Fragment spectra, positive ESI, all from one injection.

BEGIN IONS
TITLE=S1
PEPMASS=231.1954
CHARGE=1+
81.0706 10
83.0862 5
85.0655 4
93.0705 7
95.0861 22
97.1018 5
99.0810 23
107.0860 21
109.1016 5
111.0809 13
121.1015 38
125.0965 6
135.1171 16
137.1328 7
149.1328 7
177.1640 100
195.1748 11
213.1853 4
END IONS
Likely formula C13H26O3 ([M+H]+, ion C13H27O3+). Retention time: 10.5 min.
Annotated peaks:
- 81.0706: C6H9+
- 83.0862: C6H11+
- 93.0705: C7H9+
- 95.0861: C7H11+
- 97.1018: C7H13+
- 99.0810: C6H11O+
- 107.0860: C8H11+
- 109.1016: C8H13+
- 111.0809: C7H11O+
- 121.1015: C9H13+
- 125.0965: C8H13O+
- 135.1171: C10H15+
- 137.1328: C10H17+
- 149.1328: C11H17+
- 177.1640: C13H21+
- 195.1748: C13H23O+

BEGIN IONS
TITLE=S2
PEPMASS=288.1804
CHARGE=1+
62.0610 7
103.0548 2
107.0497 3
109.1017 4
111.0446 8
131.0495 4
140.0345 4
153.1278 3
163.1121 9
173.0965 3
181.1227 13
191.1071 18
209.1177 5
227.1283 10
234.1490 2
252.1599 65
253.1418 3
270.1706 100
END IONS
Likely formula C14H25NO5 ([M+H]+, ion C14H26NO5+). Retention time: 10.5 min.
Annotated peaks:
- 62.0610: C2H8NO+
- 111.0446: C6H7O2+
- 140.0345: C6H6NO3+
- 163.1121: C11H15O+
- 181.1227: C11H17O2+
- 191.1071: C12H15O2+
- 209.1177: C12H17O3+
- 227.1283: C12H19O4+
- 252.1599: C14H22NO3+
- 270.1706: C14H24NO4+
Structure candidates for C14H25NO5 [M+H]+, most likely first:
- O=C(O)CCCCCCCC(=O)CCC(=O)NCCO 0.16
- none of these 0.84

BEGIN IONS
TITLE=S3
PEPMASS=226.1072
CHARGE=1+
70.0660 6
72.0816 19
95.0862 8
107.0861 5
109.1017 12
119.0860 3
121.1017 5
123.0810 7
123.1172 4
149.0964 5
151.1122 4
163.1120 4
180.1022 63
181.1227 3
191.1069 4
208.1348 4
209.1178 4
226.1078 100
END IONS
Best ion formula, uncertain: C11H16NO4+. Retention time: 10.4 min.
Annotated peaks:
- 70.0660: C4H8N+
- 72.0816: C4H10N+
- 95.0862: C7H11+
- 107.0861: C8H11+
- 109.1017: C8H13+
- 119.0860: C9H11+
- 121.1017: C9H13+
- 123.0810: C8H11O+
- 123.1172: C9H15+
- 149.0964: C10H13O+
- 151.1122: C10H15O+
- 180.1022: C10H14NO2+
- 226.1078: C11H16NO4+ precursor

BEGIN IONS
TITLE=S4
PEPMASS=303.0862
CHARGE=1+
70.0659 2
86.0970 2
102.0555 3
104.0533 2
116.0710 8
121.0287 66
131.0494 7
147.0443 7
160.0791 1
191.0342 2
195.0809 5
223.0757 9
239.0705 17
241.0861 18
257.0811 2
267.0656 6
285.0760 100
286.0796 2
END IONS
Likely formula C16H14O6 ([M+H]+, ion C16H15O6+). Retention time: 10.4 min.
Annotated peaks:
- 121.0287: C7H5O2+
- 131.0494: C9H7O+
- 147.0443: C9H7O2+
- 195.0809: C14H11O+
- 223.0757: C15H11O2+
- 239.0705: C15H11O3+
- 241.0861: C15H13O3+
- 267.0656: C16H11O4+
- 285.0760: C16H13O5+

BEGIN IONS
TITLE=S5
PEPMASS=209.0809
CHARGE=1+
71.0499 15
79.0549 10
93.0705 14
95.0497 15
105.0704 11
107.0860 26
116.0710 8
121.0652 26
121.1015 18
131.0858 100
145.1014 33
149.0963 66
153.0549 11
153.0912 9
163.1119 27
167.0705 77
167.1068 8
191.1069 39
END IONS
Ion formula C11H13O4+; adduct and structure open. Retention time: 10.5 min.
Annotated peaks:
- 71.0499: C4H7O+
- 79.0549: C6H7+
- 93.0705: C7H9+
- 95.0497: C6H7O+
- 105.0704: C8H9+
- 107.0860: C8H11+
- 121.0652: C8H9O+
- 121.1015: C9H13+
- 131.0858: C10H11+
- 153.0549: C8H9O3+
- 153.0912: C9H13O2+
- 167.0705: C9H11O3+

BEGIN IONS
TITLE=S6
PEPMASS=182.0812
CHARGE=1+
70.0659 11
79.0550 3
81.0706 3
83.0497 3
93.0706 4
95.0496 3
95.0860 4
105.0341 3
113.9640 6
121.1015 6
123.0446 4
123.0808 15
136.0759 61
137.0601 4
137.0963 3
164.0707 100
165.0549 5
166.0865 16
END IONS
Ion formula C9H12NO3+; adduct and structure open. Retention time: 10.4 min.
Annotated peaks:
- 70.0659: C4H8N+
- 95.0860: C7H11+
- 123.0808: C8H11O+
- 136.0759: C8H10NO+
- 164.0707: C9H10NO2+
- 165.0549: C9H9O3+

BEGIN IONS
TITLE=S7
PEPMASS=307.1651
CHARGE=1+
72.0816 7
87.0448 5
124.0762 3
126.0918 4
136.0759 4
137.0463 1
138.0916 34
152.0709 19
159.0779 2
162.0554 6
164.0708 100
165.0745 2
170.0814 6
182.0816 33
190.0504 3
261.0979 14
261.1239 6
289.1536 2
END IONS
Ion formula C16H23N2O4+; adduct and structure open. Retention time: 10.4 min.
Annotated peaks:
- 72.0816: C4H10N+
- 87.0448: C4H7O2+
- 126.0918: C7H12NO+
- 136.0759: C8H10NO+
- 138.0916: C8H12NO+
- 152.0709: C8H10NO2+
- 162.0554: C9H8NO2+
- 164.0708: C9H10NO2+
- 170.0814: C8H12NO3+
- 182.0816: C9H12NO3+
- 261.1239: C14H17N2O3+

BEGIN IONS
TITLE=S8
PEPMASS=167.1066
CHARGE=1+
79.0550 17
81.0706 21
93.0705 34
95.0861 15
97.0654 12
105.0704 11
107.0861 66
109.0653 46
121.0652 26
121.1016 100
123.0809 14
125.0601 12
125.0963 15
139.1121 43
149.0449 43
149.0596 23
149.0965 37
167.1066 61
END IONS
Ion formula C10H15O2+; adduct and structure open. Retention time: 10.4 min.
Annotated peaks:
- 79.0550: C6H7+
- 81.0706: C6H9+
- 93.0705: C7H9+
- 95.0861: C7H11+
- 97.0654: C6H9O+
- 105.0704: C8H9+
- 107.0861: C8H11+
- 109.0653: C7H9O+
- 121.0652: C8H9O+
- 121.1016: C9H13+
- 123.0809: C8H11O+
- 125.0601: C7H9O2+
- 125.0963: C8H13O+
- 139.1121: C9H15O+
- 149.0965: C10H13O+
- 167.1066: C10H15O2+ precursor

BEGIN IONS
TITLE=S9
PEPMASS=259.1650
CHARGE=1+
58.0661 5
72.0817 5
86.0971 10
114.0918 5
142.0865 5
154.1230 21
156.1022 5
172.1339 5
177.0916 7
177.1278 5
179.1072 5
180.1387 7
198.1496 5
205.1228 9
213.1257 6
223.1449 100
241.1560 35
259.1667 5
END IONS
Likely formula C12H22N2O4 ([M+H]+, ion C12H23N2O4+). Likely class: Fatty Acyls. Retention time: 10.4 min.
Annotated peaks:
- 58.0661: C3H8N+
- 72.0817: C4H10N+
- 86.0971: C5H12N+
- 114.0918: C6H12NO+
- 142.0865: C7H12NO2+
- 154.1230: C9H16NO+
- 156.1022: C8H14NO2+
- 172.1339: C9H18NO2+
- 177.0916: C11H13O2+
- 179.1072: C11H15O2+
- 180.1387: C11H18NO+
- 198.1496: C11H20NO2+
- 223.1449: C12H19N2O2+
- 241.1560: C12H21N2O3+
- 259.1667: C12H23N2O4+ precursor

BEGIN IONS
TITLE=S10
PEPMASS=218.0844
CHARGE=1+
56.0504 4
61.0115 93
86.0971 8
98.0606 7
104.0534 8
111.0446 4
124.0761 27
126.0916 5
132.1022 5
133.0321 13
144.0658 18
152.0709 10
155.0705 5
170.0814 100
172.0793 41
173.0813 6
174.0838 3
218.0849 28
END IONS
Likely formula C9H15NO3S ([M+H]+, ion C9H16NO3S+). Retention time: 10.4 min.
Annotated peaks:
- 61.0115: C2H5S+
- 86.0971: C5H12N+
- 98.0606: C5H8NO+
- 104.0534: C4H10NS+
- 111.0446: C6H7O2+
- 124.0761: C7H10NO+
- 126.0916: C7H12NO+
- 132.1022: C6H14NO2+
- 133.0321: C5H9O2S+
- 144.0658: C6H10NO3+
- 152.0709: C8H10NO2+
- 155.0705: C8H11O3+
- 170.0814: C8H12NO3+
- 172.0793: C8H14NOS+
- 218.0849: C9H16NO3S+ precursor

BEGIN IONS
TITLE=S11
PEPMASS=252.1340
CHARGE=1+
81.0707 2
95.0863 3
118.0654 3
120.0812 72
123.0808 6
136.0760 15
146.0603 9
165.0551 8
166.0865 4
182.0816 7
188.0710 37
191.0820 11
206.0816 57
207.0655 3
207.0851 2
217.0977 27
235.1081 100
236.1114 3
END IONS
Best ion formula, uncertain: C12H18N3O3+. Retention time: 10.4 min.
Annotated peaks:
- 120.0812: C8H10N+
- 123.0808: C8H11O+
- 136.0760: C8H10NO+
- 146.0603: C9H8NO+
- 165.0551: C9H9O3+
- 182.0816: C9H12NO3+
- 188.0710: C11H10NO2+
- 191.0820: C10H11N2O2+
- 206.0816: C11H12NO3+
- 217.0977: C12H13N2O2+
- 235.1081: C12H15N2O3+

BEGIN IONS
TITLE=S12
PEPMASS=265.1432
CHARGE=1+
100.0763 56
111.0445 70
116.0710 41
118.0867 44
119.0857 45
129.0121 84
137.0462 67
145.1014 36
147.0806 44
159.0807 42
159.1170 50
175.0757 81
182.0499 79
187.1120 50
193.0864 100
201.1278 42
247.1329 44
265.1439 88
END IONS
Ion formula C15H21O4+; adduct and structure open. Retention time: 10.4 min.
Annotated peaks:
- 111.0445: C6H7O2+
- 119.0857: C9H11+
- 145.1014: C11H13+
- 147.0806: C10H11O+
- 159.0807: C11H11O+
- 159.1170: C12H15+
- 175.0757: C11H11O2+
- 187.1120: C13H15O+
- 193.0864: C11H13O3+
- 201.1278: C14H17O+
- 247.1329: C15H19O3+
- 265.1439: C15H21O4+ precursor

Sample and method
Organism: Mus musculus
MS platform: Q-Exactive
Study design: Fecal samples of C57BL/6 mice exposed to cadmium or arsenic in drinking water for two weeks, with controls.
Run details: medium: drinking water; strain: C57BL/6; method: nanoLC Q-Exactive positive DDA; time: 2 weeks exposure; material: feces
Data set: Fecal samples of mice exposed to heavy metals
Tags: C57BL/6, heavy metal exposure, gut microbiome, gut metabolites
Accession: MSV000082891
